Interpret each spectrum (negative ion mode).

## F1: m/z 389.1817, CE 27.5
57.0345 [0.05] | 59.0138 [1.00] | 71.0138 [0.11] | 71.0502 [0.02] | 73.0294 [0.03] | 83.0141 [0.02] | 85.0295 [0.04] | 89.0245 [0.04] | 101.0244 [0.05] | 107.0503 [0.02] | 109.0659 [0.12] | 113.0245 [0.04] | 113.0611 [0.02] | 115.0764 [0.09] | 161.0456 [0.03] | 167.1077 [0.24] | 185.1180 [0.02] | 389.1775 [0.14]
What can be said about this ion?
Composition C18H29O9-; not identified further. Estimated probability 0.98.
Assigned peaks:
389.1775 C18H29O9- (precursor)
167.1077 C10H15O2-
115.0764 C6H11O2-
109.0659 C7H9O-
101.0244 C4H5O3-
89.0245 C3H5O3-
71.0138 C3H3O2-
59.0138 C2H3O2-
57.0345 C3H5O-

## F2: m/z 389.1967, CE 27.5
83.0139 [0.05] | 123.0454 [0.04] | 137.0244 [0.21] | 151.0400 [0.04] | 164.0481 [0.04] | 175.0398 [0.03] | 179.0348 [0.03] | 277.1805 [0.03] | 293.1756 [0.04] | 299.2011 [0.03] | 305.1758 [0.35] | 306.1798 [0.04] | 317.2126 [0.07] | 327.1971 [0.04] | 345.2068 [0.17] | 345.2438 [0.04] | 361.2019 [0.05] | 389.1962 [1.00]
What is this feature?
Ion C22H29O6-, likely [M-H]- of C22H30O6; structure open. Estimated probability 0.97.
Assigned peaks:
389.1962 C22H29O6- (precursor)
361.2019 C21H29O5- loss of CO
345.2068 C21H29O4- loss of CO2
327.1971 C21H27O3- loss of CH2O3
317.2126 C20H29O3- loss of C2O3
305.1758 C18H25O4- loss of C4H4O2
299.2011 C20H27O2- loss of C2H2O4
293.1756 C17H25O4- loss of C5H4O2
277.1805 C17H25O3-
179.0348 C9H7O4-
175.0398 C10H7O3-
164.0481 C9H8O3-•
151.0400 C8H7O3-
137.0244 C7H5O3-
123.0454 C7H7O2-
83.0139 C4H3O2-

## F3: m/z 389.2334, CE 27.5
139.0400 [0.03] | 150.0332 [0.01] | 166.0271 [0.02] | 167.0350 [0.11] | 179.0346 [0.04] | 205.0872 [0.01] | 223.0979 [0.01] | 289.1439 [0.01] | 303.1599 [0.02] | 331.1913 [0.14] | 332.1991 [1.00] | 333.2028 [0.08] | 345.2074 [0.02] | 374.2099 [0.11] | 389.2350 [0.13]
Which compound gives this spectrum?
Composition C23H33O5-; not identified further. Estimated probability 0.99.
Assigned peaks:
389.2350 C23H33O5- (precursor)
374.2099 C22H30O5-•
332.1991 C20H28O4-•
331.1913 C20H27O4- loss of C3H6O
179.0346 C9H7O4-
167.0350 C8H7O4-

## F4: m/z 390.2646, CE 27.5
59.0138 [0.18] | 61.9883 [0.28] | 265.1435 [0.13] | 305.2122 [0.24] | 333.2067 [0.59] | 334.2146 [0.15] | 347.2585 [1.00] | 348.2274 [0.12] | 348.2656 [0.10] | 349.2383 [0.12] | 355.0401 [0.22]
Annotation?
Ion formula probably C23H36NO4-. Estimated probability 0.84.
Assigned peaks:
349.2383 C21H33O4- loss of C2H3N
347.2585 C22H35O3- loss of HNCO
334.2146 C20H30O4-•
333.2067 C20H29O4- loss of C3H7N
305.2122 C19H29O3- loss of C4H7NO
59.0138 C2H3O2-

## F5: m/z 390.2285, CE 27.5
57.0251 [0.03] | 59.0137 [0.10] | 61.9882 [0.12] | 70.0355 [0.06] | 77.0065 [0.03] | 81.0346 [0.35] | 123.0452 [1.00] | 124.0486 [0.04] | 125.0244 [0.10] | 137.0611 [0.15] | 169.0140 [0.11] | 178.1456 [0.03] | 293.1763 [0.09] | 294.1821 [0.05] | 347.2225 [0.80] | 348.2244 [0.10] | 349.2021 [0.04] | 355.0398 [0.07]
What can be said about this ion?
Ion formula probably C22H32NO5-. Estimated probability 0.81.
Assigned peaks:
349.2021 C20H29O5- loss of C2H3N
347.2225 C21H31O4- loss of HNCO
293.1763 C17H25O4- loss of C5H7NO
169.0140 C7H5O5-
137.0611 C8H9O2-
125.0244 C6H5O3-
123.0452 C7H7O2-
81.0346 C5H5O-
59.0137 C2H3O2-

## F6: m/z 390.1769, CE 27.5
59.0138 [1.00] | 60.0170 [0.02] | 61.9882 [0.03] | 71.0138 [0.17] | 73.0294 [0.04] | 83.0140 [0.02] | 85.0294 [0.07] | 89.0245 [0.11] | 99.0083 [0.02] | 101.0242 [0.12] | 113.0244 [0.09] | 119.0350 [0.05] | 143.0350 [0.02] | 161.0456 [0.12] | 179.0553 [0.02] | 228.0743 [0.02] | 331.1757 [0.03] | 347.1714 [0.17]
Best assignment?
Level 4: C17H28NO9-.
Assigned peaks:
347.1714 C16H27O8- loss of HNCO
161.0456 C6H9O5-
119.0350 C4H7O4-
113.0244 C5H5O3-
101.0242 C4H5O3-
89.0245 C3H5O3-
85.0294 C4H5O2-
73.0294 C3H5O2-
71.0138 C3H3O2-
59.0138 C2H3O2-

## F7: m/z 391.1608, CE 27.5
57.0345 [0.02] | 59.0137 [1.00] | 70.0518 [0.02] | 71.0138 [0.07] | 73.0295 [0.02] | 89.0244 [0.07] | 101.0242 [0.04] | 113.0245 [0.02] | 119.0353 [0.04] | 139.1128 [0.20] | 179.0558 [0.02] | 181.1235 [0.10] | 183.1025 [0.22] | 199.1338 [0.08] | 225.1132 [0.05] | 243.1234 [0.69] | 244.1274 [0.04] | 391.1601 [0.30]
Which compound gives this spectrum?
Composition C17H27O10-; not identified further. Estimated probability 0.99.
Assigned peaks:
391.1601 C17H27O10- (precursor)
243.1234 C12H19O5-
225.1132 C12H17O4-
199.1338 C11H19O3-
183.1025 C10H15O3-
181.1235 C11H17O2-
139.1128 C9H15O-
119.0353 C4H7O4-
89.0244 C3H5O3-
71.0138 C3H3O2-
59.0137 C2H3O2-

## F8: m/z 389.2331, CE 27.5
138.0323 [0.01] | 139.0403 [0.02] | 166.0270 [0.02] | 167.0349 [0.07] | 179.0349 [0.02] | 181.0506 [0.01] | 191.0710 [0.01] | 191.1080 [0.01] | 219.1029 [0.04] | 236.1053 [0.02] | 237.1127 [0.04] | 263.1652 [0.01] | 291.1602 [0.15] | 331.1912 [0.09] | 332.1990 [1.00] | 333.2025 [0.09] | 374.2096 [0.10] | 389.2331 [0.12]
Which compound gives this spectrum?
Composition C23H33O5-; not identified further. Estimated probability 0.99.
Assigned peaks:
389.2331 C23H33O5- (precursor)
374.2096 C22H30O5-•
332.1990 C20H28O4-•
331.1912 C20H27O4- loss of C3H6O
291.1602 C17H23O4- loss of C6H10O
219.1029 C13H15O3-
167.0349 C8H7O4-

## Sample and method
Study organism: Ardisia japonica
Acquired on: Q Exactive
Title: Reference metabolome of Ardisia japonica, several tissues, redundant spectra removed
